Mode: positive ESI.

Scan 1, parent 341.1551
84.045	30	C4H6NO+
85.029	6	C4H5O2+
96.045	5	C5H6NO+
97.029	4	C5H5O2+
98.061	6	C5H8NO+
114.055	5	C5H8NO2+
126.055	24	C6H8NO2+
144.066	18	C6H10NO3+
162.076	100	C6H12NO4+
180.087	21	C6H14NO5+
203.103	4	C8H15N2O4+
219.985	11
220.981	14
221.983	12
306.117	5
322.937	17
323.146	4	C12H23N2O8+ (H2O lost)
335.963	4
Result: C12H25N2O9+; most likely C12H24N2O9 as [M+H]+. No structure assigned. Confidence 0.99. Retention 32 s.

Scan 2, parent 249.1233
187.124	2
188.094	5
203.118	10	C12H15N2O+ (CH2O2 lost)
205.133	3
216.090	7
231.113	94	C13H15N2O2+ (H2O lost)
231.147	11
249.124	100	C13H17N2O3+ precursor
Result: C13H17N2O3+; most likely C13H16N2O3 as [M+H]+. No structure assigned. Confidence 0.90. Retention 40 s.
Candidates for C13H16N2O3 [M+H]+, with the chance of each: Cc1c(N)c(O)c2c(C)c3n(c2c1O)CCC3O, p=0.05 | Cc1c(CO)c2c(n1C)C(=O)C=C(N(C)C)C2=O, p=0.05 | CC1=C(N2CC2)C(=O)C(CCO)=C(N2CC2)C1=O, p=0.03 | not listed, p=0.87

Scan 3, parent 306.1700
96.081	1	C6H10N+
110.060	1	C6H8NO+
126.055	1	C6H8NO2+
154.086	1	C8H12NO2+
178.159	1	C12H20N+
225.076	1
244.134	1	C15H18NO2+ (C2H6O2 lost)
246.149	1	C15H20NO2+ (C2H4O2 lost)
260.129	1	C15H18NO3+ (C2H6O lost)
260.165	1	C16H22NO2+ (CH2O2 lost)
262.181	1	C16H24NO2+ (CO2 lost)
271.081	1
274.143	1
288.125	2
288.160	4	C17H22NO3+ (H2O lost)
288.196	2
289.119	1
306.170	100	C17H24NO4+ precursor
Result: Ion formula C17H24NO4+; adduct and structure open. Confidence 0.96. Retention 41 s.

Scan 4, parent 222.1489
84.045	5	C4H6NO+
96.045	3
97.029	3	C5H5O2+
98.061	4	C5H8NO+
105.070	77	C8H9+
126.055	14	C6H8NO2+ (C7H12 lost)
138.055	24	C7H8NO2+ (C6H12 lost)
144.066	10
164.071	3
168.066	5
176.107	8	C11H14NO+ (C2H6O lost)
186.076	6
204.066	2
204.087	5
204.103	12
204.123	3
204.137	3
222.149	100	C13H20NO2+ precursor
Result: Ion formula C13H20NO2+; adduct and structure open. Confidence 1.00. Retention 41 s.

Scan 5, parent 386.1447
83.050	23	C5H7O+
85.029	32	C4H5O2+
87.045	25	C4H7O2+
111.045	29	C6H7O2+
189.091	24	C12H13O2+
215.107	21	C14H15O2+
217.086	22	C13H13O3+
259.097	42	C15H15O4+
287.092	49	C16H15O5+ (CH9NO4 lost)
305.066	23	C15H13O7+ (C2H11NO2 lost)
305.103	53	C16H17O6+ (CH7NO3 lost)
315.087	28	C17H15O6+ (H9NO3 lost)
323.077	26	C15H15O8+ (C2H9NO lost)
323.116	32
333.098	79	C17H17O7+ (2 H2O + NH3 lost)
351.071	37
351.109	100	C17H19O8+ (H2O + NH3 lost)
369.120	62	C17H21O9+ (NH3 lost)
Result: C17H24NO9+; most likely C17H20O9 as [M+NH4]+. No structure assigned. Confidence 0.94. Retention 42 s.

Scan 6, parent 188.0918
82.066	13	C5H8N+
83.050	37	C5H7O+
84.045	43	C4H6NO+
85.029	16	C4H5O2+
86.061	9	C4H8NO+
98.060	8	C5H8NO+ (C3H6O3 lost)
100.076	4	C5H10NO+ (C3H4O3 lost)
110.060	19	C6H8NO+ (C2H6O3 lost)
111.044	68	C6H7O2+ (C2H7NO2 lost)
114.055	4
124.076	2
126.055	32	C6H8NO2+ (C2H6O2 lost)
128.071	100	C6H10NO2+ (C2H4O2 lost)
129.055	5	C6H9O3+ (C2H5NO lost)
146.081	6	C6H12NO3+ (C2H2O lost)
152.071	10	C8H10NO2+ (2 H2O lost)
170.081	40	C8H12NO3+ (H2O lost)
188.092	10	C8H14NO4+ precursor
Result: Ion formula C8H14NO4+; adduct and structure open. Confidence 1.00. Retention 44 s.

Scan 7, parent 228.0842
85.029	3	C4H5O2+
97.029	3	C5H5O2+
112.051	2
124.076	2	C7H10NO+
125.071	2
150.091	2
152.070	2	C8H10NO2+ (H5NaO3 lost)
157.050	2	C7H9O4+ (CH6NNaO lost)
168.065	2
168.102	1
172.943	2
175.060	2	C7H11O5+ (CH4NNa lost)
182.081	2
187.058	3	C6H12NaO5+ (C2H3N lost)
210.074	17	C8H13NNaO4+ (H2O lost)
210.112	2
210.149	2
228.084	100	C8H15NNaO5+ precursor
Result: C8H15NNaO5+; most likely C8H15NO5 as [M+Na]+. No structure assigned. Confidence 0.96. Retention 44 s.

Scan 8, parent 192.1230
84.045	12	C4H6NO+
85.029	10	C4H5O2+
86.061	13	C4H8NO+
88.076	39	C4H10NO+
98.060	38	C5H8NO+ (C3H10O3 lost)
99.045	22	C5H7O2+ (C3H11NO2 lost)
100.076	13	C5H10NO+ (C3H8O3 lost)
102.055	13	C4H8NO2+ (C4H10O2 lost)
112.076	20	C6H10NO+ (C2H8O3 lost)
113.060	15	C6H9O2+ (C2H9NO2 lost)
114.055	15	C5H8NO2+ (C3H10O2 lost)
118.086	38	C5H12NO2+ (C3H6O2 lost)
132.102	18	C6H14NO2+ (C2H4O2 lost)
142.086	17	C7H12NO2+ (CH6O2 lost)
156.065	15
160.097	24	C7H14NO3+ (CH4O lost)
174.112	52	C8H16NO3+ (H2O lost)
192.123	100	C8H18NO4+ precursor
Result: C8H18NO4+; most likely C8H17NO4 as [M+H]+. No structure assigned. Confidence 0.91. Retention 45 s.

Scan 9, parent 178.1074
83.050	55	C5H7O+ (C2H9NO3 lost)
84.045	29
85.029	100	C4H5O2+ (C3H11NO2 lost)
85.065	26	C5H9O+ (C2H7NO3 lost)
86.061	18
87.045	57	C4H7O2+ (C3H9NO2 lost)
98.060	22
99.045	36	C5H7O2+ (C2H9NO2 lost)
101.060	20	C5H9O2+ (C2H7NO2 lost)
111.044	16	C6H7O2+ (CH9NO2 lost)
115.076	16	C6H11O2+ (CH5NO2 lost)
118.087	20
128.071	13
129.055	14	C6H9O3+ (CH7NO lost)
143.070	17	C7H11O3+ (H2O + NH3 lost)
146.081	25
160.097	66	C7H14NO3+ (H2O lost)
178.107	47	C7H16NO4+ precursor
Result: Ion formula C7H16NO4+; adduct and structure open. Confidence 1.00. Retention 46 s.

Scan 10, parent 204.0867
83.050	5	C5H7O+
84.045	34	C4H6NO+
85.029	5	C4H5O2+
96.045	13	C5H6NO+
97.029	9	C5H5O2+
98.060	21	C5H8NO+
99.044	5	C5H7O2+
111.044	7	C6H7O2+ (C2H7NO3 lost)
114.055	6	C5H8NO2+ (C3H6O3 lost)
126.055	73	C6H8NO2+ (C2H6O3 lost)
127.039	6	C6H7O3+ (C2H7NO2 lost)
128.951	4
138.055	100	C7H8NO2+ (CH6O3 lost)
144.066	41	C6H10NO3+ (C2H4O2 lost)
162.076	9	C6H12NO4+ (C2H2O lost)
168.066	21	C8H10NO3+ (2 H2O lost)
186.076	15	C8H12NO4+ (H2O lost)
204.086	9	C8H14NO5+ precursor
Result: Ion formula C8H14NO5+; adduct and structure open. Possibly formed in the source. Confidence 1.00. Retention 46 s.

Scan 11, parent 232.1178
83.050	73	C5H7O+
84.045	55	C4H6NO+
85.029	42	C4H5O2+
98.061	26	C5H8NO+
104.071	28	C4H10NO2+
110.060	53	C6H8NO+
111.044	100	C6H7O2+
126.055	44	C6H8NO2+
128.071	78	C6H10NO2+
138.055	43	C7H8NO2+ (C3H10O3 lost)
140.071	29	C7H10NO2+ (C3H8O3 lost)
152.071	28	C8H10NO2+ (C2H8O3 lost)
154.087	29	C8H12NO2+ (C2H6O3 lost)
170.082	28	C8H12NO3+ (C2H6O2 lost)
196.097	55	C10H14NO3+ (2 H2O lost)
208.955	37
214.106	50
232.116	40	C10H18NO5+ precursor
Result: Ion formula C10H18NO5+; adduct and structure open. Confidence 1.00. Retention 47 s.

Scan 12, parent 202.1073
83.050	59	C5H7O+
84.045	36	C4H6NO+
86.061	25	C4H8NO+
96.081	28	C6H10N+
97.065	50	C6H9O+
98.060	59	C5H8NO+
99.044	66	C5H7O2+
100.076	22	C5H10NO+
110.060	48	C6H8NO+ (C3H8O3 lost)
111.044	68	C6H7O2+ (C3H9NO2 lost)
124.076	70	C7H10NO+ (C2H6O3 lost)
125.060	89	C7H9O2+ (C2H7NO2 lost)
128.071	83	C6H10NO2+ (C3H6O2 lost)
140.071	55	C7H10NO2+ (C2H6O2 lost)
142.086	100	C7H12NO2+ (C2H4O2 lost)
166.086	44	C9H12NO2+ (2 H2O lost)
184.097	43	C9H14NO3+ (H2O lost)
202.107	42	C9H16NO4+ precursor
Result: Ion formula C9H16NO4+; adduct and structure open. Confidence 1.00. Retention 47 s.

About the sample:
Source given for the study: environmental samples
Acquired on: Q Exactive
Preparation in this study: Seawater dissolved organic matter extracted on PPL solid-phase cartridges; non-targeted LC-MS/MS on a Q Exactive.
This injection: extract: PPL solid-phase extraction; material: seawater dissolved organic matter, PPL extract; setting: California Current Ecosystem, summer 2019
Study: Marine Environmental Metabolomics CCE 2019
